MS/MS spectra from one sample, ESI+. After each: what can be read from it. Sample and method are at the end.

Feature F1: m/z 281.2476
95.0845=10 [C7H11+]
97.1002=24 [C7H13+]
109.1014=14 [C8H13+]
111.1163=17 [C8H15+]
121.1027=14
125.1301=13
129.0894=12
165.1283=14 [C11H17O+]
175.1501=15
185.1562=12
189.1626=10
193.1553=10
207.1718=16
225.1841=9 [C14H25O2+]
245.2256=54 [C18H29+]
263.2361=100 [C18H31O+]
264.2406=12
281.2475=44 [precursor]
ID: Ion C18H33O2+, likely [M+H]+ of C18H32O2; structure open. Estimated probability 0.93. RT 444 s.

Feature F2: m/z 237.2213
81.0687=3 [C6H9+]
83.0879=2
95.0846=5 [C7H11+]
96.0890=2
97.1040=6
107.0863=2 [C8H11+]
109.1004=6 [C8H13+]
111.0788=3
121.1027=4
123.1165=3 [C9H15+]
125.0961=2 [C8H13O+]
135.1156=4 [C10H15+]
149.1309=7 [C11H17+]
163.1476=7 [C12H19+]
167.1464=2
219.2102=34 [C16H27+]
220.2129=5
237.2203=100 [precursor]
ID: Composition C16H29O+; not identified further. Estimated probability 1.00. RT 431 s.

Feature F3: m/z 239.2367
81.0684=13
83.0868=26
85.1014=69 [C6H13+]
95.0856=100 [C7H11+]
97.1000=45 [C7H13+]
99.1171=12 [C7H15+]
109.1022=43 [C8H13+]
110.1083=10
111.1184=18
123.1156=41 [C9H15+]
125.1303=13
137.1336=15
139.1463=9
151.1482=8 [C11H19+]
165.1660=27
166.1708=13
221.2328=12
239.2380=65 [precursor]
ID: Composition C16H31O+; not identified further. Possibly formed in the source. Estimated probability 1.00. RT 461 s.

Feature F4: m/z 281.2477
95.0852=9 [C7H11+]
97.1009=15 [C7H13+]
109.1013=8 [C8H13+]
111.1164=19 [C8H15+]
125.1332=11 [C9H17+]
135.1190=7
153.1251=7
161.1325=6
163.1497=10
167.1395=7
169.1248=8
193.1572=10 [C13H21O+]
197.1545=7 [C12H21O2+]
207.1722=6
245.2263=39 [C18H29+]
263.2372=100 [C18H31O+]
264.2406=23
281.2479=29 [precursor]
ID: Composition C18H33O2+; not identified further. Estimated probability 1.00. RT 442 s.

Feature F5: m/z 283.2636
97.1016=9 [C7H13+]
129.0912=9 [C7H13O2+]
153.1294=11
157.1212=10 [C9H17O2+]
163.1483=16
171.1382=12 [C10H19O2+]
177.1635=13
181.1579=10 [C12H21O+]
185.1518=12 [C11H21O2+]
195.1729=11 [C13H23O+]
199.1694=12 [C12H23O2+]
209.1890=9 [C14H25O+]
213.1827=13
247.2418=64 [C18H31+]
248.2437=9
265.2516=100 [C18H33O+]
266.2574=13
283.2624=41 [precursor]
ID: Composition C18H35O2+; not identified further. Estimated probability 1.00. RT 465 s.

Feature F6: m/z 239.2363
81.0699=22 [C6H9+]
83.0853=32 [C6H11+]
85.1014=32 [C6H13+]
95.0855=100 [C7H11+]
96.0859=5
97.1013=22 [C7H13+]
109.1015=68 [C8H13+]
110.1086=4
111.1176=18 [C8H15+]
123.1183=31
137.1329=15 [C10H17+]
139.1519=7
151.1493=9
152.1541=3
155.1795=5 [C11H23+]
165.1648=12 [C12H21+]
221.2278=4 [C16H29+]
239.2375=45 [precursor]
ID: Composition C16H31O+; not identified further. Likely class: Fatty Acyls. Possibly formed in the source. Estimated probability 1.00. RT 459 s.

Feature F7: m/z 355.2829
109.1017=18 [C8H13+]
111.1119=7
119.0844=12 [C9H11+]
151.1456=7
153.1638=12 [C11H21+]
155.1431=14 [C10H19O+]
179.1768=14
189.1675=7
197.1507=7
231.2213=8
245.2278=63 [C18H29+]
246.2229=15
263.2378=100 [C18H31O+]
264.2434=29
265.2472=7
337.2751=13 [C21H37O3+]
353.2669=58
355.2821=54 [precursor]
ID: Composition C21H39O4+; not identified further. Estimated probability 1.00. RT 427 s.

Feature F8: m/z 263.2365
93.0682=7
95.0843=5 [C7H11+]
97.0654=6 [C6H9O+]
99.0810=5 [C6H11O+]
107.0857=6 [C8H11+]
113.0895=2
121.0977=6
123.1160=4 [C9H15+]
133.0963=2
161.1312=9 [C12H17+]
163.1436=10
175.1479=9 [C13H19+]
179.1843=2
203.1134=5
217.1956=7 [C16H25+]
245.2272=36 [C18H29+]
246.2282=8
263.2361=100 [precursor]
ID: Composition C18H31O+; not identified further. Estimated probability 0.99. RT 451 s.

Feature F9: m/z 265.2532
95.0850=9 [C7H11+]
97.0974=3
98.1031=2
107.0844=2 [C8H11+]
109.0982=5
111.0804=2 [C7H11O+]
123.1172=2 [C9H15+]
149.1337=4
151.1470=2 [C11H19+]
153.1335=2
191.1787=4 [C14H23+]
205.1922=2
217.1958=3 [C16H25+]
225.2301=2
235.2046=4 [C16H27O+]
247.2427=19 [C18H31+]
248.2487=2
265.2516=100 [precursor]
ID: Composition C18H33O+; not identified further. Estimated probability 0.99. RT 465 s.

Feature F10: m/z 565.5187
95.0848=9 [C7H11+]
115.0757=5 [C6H11O2+]
123.1173=5 [C9H15+]
125.0975=5
135.1188=9
167.1430=7 [C11H19O+]
181.1615=6
185.1524=6 [C11H21O2+]
199.1695=5 [C12H23O2+]
213.1848=6 [C13H25O2+]
247.2417=24 [C18H31+]
248.2472=6
265.2524=99 [C18H33O+]
266.2564=21
283.2631=100 [C18H35O2+]
284.2658=17
529.4933=7 [C36H65O2+]
547.5134=8
ID: Composition C36H69O4+; not identified further. Likely class: Fatty Acyls. Estimated probability 1.00. RT 468 s.

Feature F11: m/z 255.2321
111.0818=8
115.0753=7 [C6H11O2+]
125.0967=12 [C8H13O+]
129.0923=10
135.1157=7 [C10H15+]
139.1118=7 [C9H15O+]
143.1077=8 [C8H15O2+]
149.1316=7
153.1278=12 [C10H17O+]
167.1422=13 [C11H19O+]
171.1384=10 [C10H19O2+]
181.1579=12 [C12H21O+]
185.1535=12 [C11H21O2+]
219.2111=43 [C16H27+]
220.2155=10
237.2202=100 [C16H29O+]
238.2250=17
255.2314=50 [precursor]
ID: Composition C16H31O2+; not identified further. Estimated probability 1.00. RT 428 s.

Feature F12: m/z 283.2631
97.1012=9 [C7H13+]
135.1173=10 [C10H15+]
139.1120=10 [C9H15O+]
153.1279=11 [C10H17O+]
157.1237=10
163.1479=12
167.1421=12 [C11H19O+]
171.1391=10 [C10H19O2+]
177.1643=9
181.1594=13 [C12H21O+]
185.1536=12 [C11H21O2+]
195.1728=12 [C13H23O+]
199.1687=12 [C12H23O2+]
213.1858=12 [C13H25O2+]
247.2412=55 [C18H31+]
265.2525=100 [C18H33O+]
266.2558=19
283.2623=47 [precursor]
ID: Composition C18H35O2+; not identified further. Estimated probability 1.00. RT 468 s.

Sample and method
Sample origin: Homo sapiens
MS platform: maXis
Preparation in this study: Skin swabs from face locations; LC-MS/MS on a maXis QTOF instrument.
Run details: material: facial skin swab; time: day 14, 4 hours after use; treatment: Colgate facial cleanser
Title: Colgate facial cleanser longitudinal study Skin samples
